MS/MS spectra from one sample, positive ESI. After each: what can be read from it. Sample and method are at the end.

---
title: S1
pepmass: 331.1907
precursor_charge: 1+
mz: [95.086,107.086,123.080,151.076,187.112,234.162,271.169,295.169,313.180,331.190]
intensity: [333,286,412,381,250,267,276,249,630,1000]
assignment: ["C7H11+","C8H11+","C8H11O+","C9H11O2+","C13H15O+","C15H22O2+•","C18H23O2+ (C2H4O2 lost)","C20H23O2+ (2 H2O lost)","C20H25O3+ (H2O lost)","C20H27O4+ (precursor)"]
Annotation: Composition C20H27O4+; not identified further. RT 547 s.

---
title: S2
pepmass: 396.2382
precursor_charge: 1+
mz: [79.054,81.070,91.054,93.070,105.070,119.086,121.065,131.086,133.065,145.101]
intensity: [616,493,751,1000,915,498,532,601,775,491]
assignment: ["C6H7+","C6H9+","C7H7+","C7H9+","C8H9+","C9H11+","C8H9O+","C10H11+","C9H9O+","C11H13+"]
Annotation: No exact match. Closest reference: 2(3H)-Furanone, 5-[4-[1-(acetyloxy)-4-oxo-5-[(2Z)-2-penten-1-yl]-2-cyclopenten-1-yl]butyl]dihydro-, CCC=CCC1C(=O)C=CC1(CCCCC1CCC(=O)O1)OC(C)=O ([M+NH4]+ 366.2275), shifted by +30.0106 (+CH2O). 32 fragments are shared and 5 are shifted. Ion C21H34NO6+, neutral C21H30O6. The scaffold is a hypothesis. RT 535 s.

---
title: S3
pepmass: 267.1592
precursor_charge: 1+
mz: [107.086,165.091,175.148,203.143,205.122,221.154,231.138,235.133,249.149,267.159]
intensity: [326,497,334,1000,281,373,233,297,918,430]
assignment: ["C8H11+","C10H13O2+","C13H19+ (C2H4O4 lost)","C14H19O+ (CH2O2 + H2O lost)","C13H17O2+ (C2H6O2 lost)","C14H21O2+ (CH2O2 lost)","C15H19O2+ (2 H2O lost)","C14H19O3+ (CH4O lost)","C15H21O3+ (H2O lost)","C15H23O4+ (precursor)"]
Annotation: Composition C15H23O4+; not identified further. Likely class: Prenol lipids. RT 535 s.

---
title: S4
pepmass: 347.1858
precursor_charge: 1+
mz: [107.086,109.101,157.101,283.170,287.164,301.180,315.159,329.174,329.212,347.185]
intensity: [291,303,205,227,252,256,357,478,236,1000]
assignment: ["C8H11+","C8H13+","C12H13+","C19H23O2+ (CH2O2 + H2O lost)","C18H23O3+ (C2H4O2 lost)","C19H25O3+ (CH2O2 lost)","C19H23O4+ (CH4O lost)","C20H25O4+ (H2O lost)",null,"C20H27O5+ (precursor)"]
Annotation: Composition C20H27O5+; not identified further. RT 542 s.

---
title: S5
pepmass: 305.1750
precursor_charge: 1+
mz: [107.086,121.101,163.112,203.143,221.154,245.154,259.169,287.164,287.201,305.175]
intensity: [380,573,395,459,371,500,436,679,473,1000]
assignment: ["C8H11+","C9H13+","C11H15O+","C14H19O+","C14H21O2+ (C4H4O2 lost)","C16H21O2+ (C2H4O2 lost)","C17H23O2+ (CH2O2 lost)","C18H23O3+ (H2O lost)",null,"C18H25O4+ (precursor)"]
Annotation: Composition C18H25O4+; not identified further. RT 540 s.

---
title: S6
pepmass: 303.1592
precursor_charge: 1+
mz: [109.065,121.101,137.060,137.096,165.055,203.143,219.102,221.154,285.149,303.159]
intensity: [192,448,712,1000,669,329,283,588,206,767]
assignment: ["C7H9O+","C9H13+","C8H9O2+","C9H13O+","C9H9O3+","C14H19O+","C13H15O3+ (C5H8O lost)","C14H21O2+ (C4H2O2 lost)","C18H21O3+ (H2O lost)","C18H23O4+ (precursor)"]
Annotation: Composition C18H23O4+; not identified further. RT 544 s.

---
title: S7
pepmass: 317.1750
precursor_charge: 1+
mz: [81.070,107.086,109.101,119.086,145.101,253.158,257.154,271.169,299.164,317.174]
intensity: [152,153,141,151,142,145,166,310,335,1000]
assignment: ["C6H9+","C8H11+","C8H13+","C9H11+","C11H13+","C18H21O+ (CH2O2 + H2O lost)","C17H21O2+ (C2H4O2 lost)","C18H23O2+ (CH2O2 lost)","C19H23O3+ (H2O lost)","C19H25O4+ (precursor)"]
Annotation: Composition C19H25O4+; not identified further. RT 533 s.

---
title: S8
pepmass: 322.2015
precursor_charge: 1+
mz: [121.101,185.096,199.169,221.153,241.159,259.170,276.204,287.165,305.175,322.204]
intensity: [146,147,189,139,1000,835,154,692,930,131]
assignment: ["C9H13+",null,"C12H23O2+","C14H21O2+","C17H21O+ (CH7NO3 lost)","C17H23O2+ (CH5NO2 lost)",null,"C18H23O3+ (H2O + NH3 lost)","C18H25O4+ (NH3 lost)","C18H28NO4+ (precursor)"]
Annotation: C18H28NO4+; most likely C18H24O4 as [M+NH4]+. No structure assigned. RT 541 s.
Chance of each structure for C18H24O4 [M+NH4]+: 12% C=C1CCC(C2CC(=O)OC2=O)C(=O)CCC2C1CC2(C)C | 4% CC(C)=C1C(=O)OC2CCC3C(=C(C)C)C(=O)OC3CCC12 | 84% other

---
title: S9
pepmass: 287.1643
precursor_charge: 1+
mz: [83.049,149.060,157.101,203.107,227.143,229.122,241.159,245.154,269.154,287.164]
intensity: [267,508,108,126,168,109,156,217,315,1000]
assignment: ["C5H7O+","C9H9O2+","C12H13+","C13H15O2+ (C5H8O lost)","C16H19O+ (C2H4O2 lost)","C15H17O2+ (C3H6O lost)","C17H21O+ (CH2O2 lost)","C16H21O2+ (C2H2O lost)","C18H21O2+ (H2O lost)","C18H23O3+ (precursor)"]
Annotation: Composition C18H23O3+; not identified further. RT 547 s.

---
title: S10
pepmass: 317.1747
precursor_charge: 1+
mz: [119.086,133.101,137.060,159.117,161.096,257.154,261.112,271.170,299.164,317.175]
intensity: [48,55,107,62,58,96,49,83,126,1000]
assignment: ["C9H11+","C10H13+","C8H9O2+","C12H15+","C11H13O+","C17H21O2+ (C2H4O2 lost)","C15H17O4+ (C4H8 lost)","C18H23O2+ (CH2O2 lost)","C19H23O3+ (H2O lost)","C19H25O4+ (precursor)"]
Annotation: Composition C19H25O4+; not identified further. RT 540 s.

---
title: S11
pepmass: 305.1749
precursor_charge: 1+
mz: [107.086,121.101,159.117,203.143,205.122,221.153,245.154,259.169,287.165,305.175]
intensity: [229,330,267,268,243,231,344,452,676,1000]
assignment: ["C8H11+","C9H13+","C12H15+","C14H19O+",null,null,"C16H21O2+ (C2H4O2 lost)","C17H23O2+ (CH2O2 lost)","C18H23O3+ (H2O lost)","C18H25O4+ (precursor)"]
Annotation: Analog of parthenolide (C=C1C(=O)OC2C1CCC(C)=CCCC1(C)OC21); mass difference +56.0262, +C3H4O. (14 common, 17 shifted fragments) Ion C18H25O4+, neutral C18H24O4. The scaffold is a hypothesis. RT 533 s.

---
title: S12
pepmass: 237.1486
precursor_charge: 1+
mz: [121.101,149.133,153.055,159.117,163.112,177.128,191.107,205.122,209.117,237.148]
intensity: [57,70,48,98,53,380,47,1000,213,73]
assignment: ["C9H13+","C11H17+ (C3H4O3 lost)","C8H9O3+ (C6H12 lost)","C12H15+ (C2H6O3 lost)","C11H15O+ (C3H6O2 lost)","C12H17O+ (C2H4O2 lost)","C12H15O2+ (C2H6O lost)","C13H17O2+ (CH4O lost)","C12H17O3+ (C2H4 lost)","C14H21O3+ (precursor)"]
Annotation: Composition C14H21O3+; not identified further. RT 548 s.

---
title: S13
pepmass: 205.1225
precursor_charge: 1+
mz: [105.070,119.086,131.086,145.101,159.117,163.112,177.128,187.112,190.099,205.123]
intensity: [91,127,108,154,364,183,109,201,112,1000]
assignment: ["C8H9+","C9H11+ (C4H6O2 lost)","C10H11+ (C3H6O2 lost)","C11H13+ (C2H4O2 lost)","C12H15+ (CH2O2 lost)","C11H15O+ (C2H2O lost)","C12H17O+ (CO lost)","C13H15O+ (H2O lost)","C12H14O2+•","C13H17O2+ (precursor)"]
Annotation: Composition C13H17O2+; not identified further. RT 543 s.

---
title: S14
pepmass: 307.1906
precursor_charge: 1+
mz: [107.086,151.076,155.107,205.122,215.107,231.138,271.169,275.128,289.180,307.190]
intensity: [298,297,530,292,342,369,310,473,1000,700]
assignment: ["C8H11+","C9H11O2+","C9H15O2+","C13H17O2+",null,"C15H19O2+ (C3H8O2 lost)","C18H23O2+ (2 H2O lost)",null,"C18H25O3+ (H2O lost)","C18H27O4+ (precursor)"]
Annotation: Composition C18H27O4+; not identified further. RT 547 s.

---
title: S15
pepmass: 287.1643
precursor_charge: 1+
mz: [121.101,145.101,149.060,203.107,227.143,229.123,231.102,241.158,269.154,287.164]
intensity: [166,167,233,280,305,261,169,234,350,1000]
assignment: ["C9H13+","C11H13+","C9H9O2+","C13H15O2+ (C5H8O lost)","C16H19O+ (C2H4O2 lost)","C15H17O2+ (C3H6O lost)","C14H15O3+ (C4H8 lost)","C17H21O+ (CH2O2 lost)","C18H21O2+ (H2O lost)","C18H23O3+ (precursor)"]
Annotation: Composition C18H23O3+; not identified further. RT 541 s.

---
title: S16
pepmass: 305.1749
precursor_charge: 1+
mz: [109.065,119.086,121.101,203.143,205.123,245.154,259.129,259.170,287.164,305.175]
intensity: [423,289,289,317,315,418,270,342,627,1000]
assignment: ["C7H9O+","C9H11+","C9H13+","C14H19O+","C13H17O2+","C16H21O2+ (C2H4O2 lost)",null,"C17H23O2+ (CH2O2 lost)","C18H23O3+ (H2O lost)","C18H25O4+ (precursor)"]
Annotation: Composition C18H25O4+; not identified further. RT 548 s.

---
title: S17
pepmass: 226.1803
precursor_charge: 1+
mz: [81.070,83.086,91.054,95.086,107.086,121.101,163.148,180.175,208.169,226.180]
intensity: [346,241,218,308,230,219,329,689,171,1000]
assignment: ["C6H9+","C6H11+","C7H7+","C7H11+","C8H11+","C9H13+","C12H19+ (CH5NO2 lost)","C12H22N+ (CH2O2 lost)","C13H22NO+ (H2O lost)","C13H24NO2+ (precursor)"]
Annotation: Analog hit: Brassylic acid | O=C(O)CCCCCCCCCCCC(=O)O | [M+H-H2O]+ | delta -0.9840 | +HN -O. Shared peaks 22, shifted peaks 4. That gives C13H24NO2+. The formula is firmer than the structure. RT 541 s.

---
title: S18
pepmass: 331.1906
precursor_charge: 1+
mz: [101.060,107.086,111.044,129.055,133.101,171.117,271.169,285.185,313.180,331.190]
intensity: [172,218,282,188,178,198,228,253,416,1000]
assignment: ["C5H9O2+","C8H11+","C6H7O2+","C6H9O3+","C10H13+","C13H15+","C18H23O2+ (C2H4O2 lost)","C19H25O2+ (CH2O2 lost)","C20H25O3+ (H2O lost)","C20H27O4+ (precursor)"]
Annotation: Composition C20H27O4+; not identified further. RT 541 s.

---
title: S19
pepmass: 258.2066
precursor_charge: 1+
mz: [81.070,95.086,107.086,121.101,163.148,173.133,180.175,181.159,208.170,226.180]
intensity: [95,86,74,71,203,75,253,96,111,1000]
assignment: ["C6H9+","C7H11+","C8H11+","C9H13+","C12H19+ (C2H9NO3 lost)","C13H17+ (CH11NO3 lost)","C12H22N+ (C2H6O3 lost)","C12H21O+ (C2H7NO2 lost)","C13H22NO+ (CH6O2 lost)","C13H24NO2+ (CH4O lost)"]
Annotation: Composition C14H28NO3+; not identified further. Likely class: Fatty Acyls. RT 542 s.

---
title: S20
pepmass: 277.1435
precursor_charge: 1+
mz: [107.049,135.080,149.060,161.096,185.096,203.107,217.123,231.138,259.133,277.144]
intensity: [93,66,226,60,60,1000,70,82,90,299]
assignment: ["C7H7O+","C9H11O+","C9H9O2+","C11H13O+","C13H13O+ (C3H8O3 lost)","C13H15O2+ (C3H6O2 lost)","C14H17O2+ (C2H4O2 lost)","C15H19O2+ (CH2O2 lost)","C16H19O3+ (H2O lost)","C16H21O4+ (precursor)"]
Annotation: Composition C16H21O4+; not identified further. RT 539 s.

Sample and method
Source given for the study: Ocean Environmental Samples
Acquired on: Q Exactive
Study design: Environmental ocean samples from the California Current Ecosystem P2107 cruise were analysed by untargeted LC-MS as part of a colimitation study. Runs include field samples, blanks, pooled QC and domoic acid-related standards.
Method: Q Exactive
Data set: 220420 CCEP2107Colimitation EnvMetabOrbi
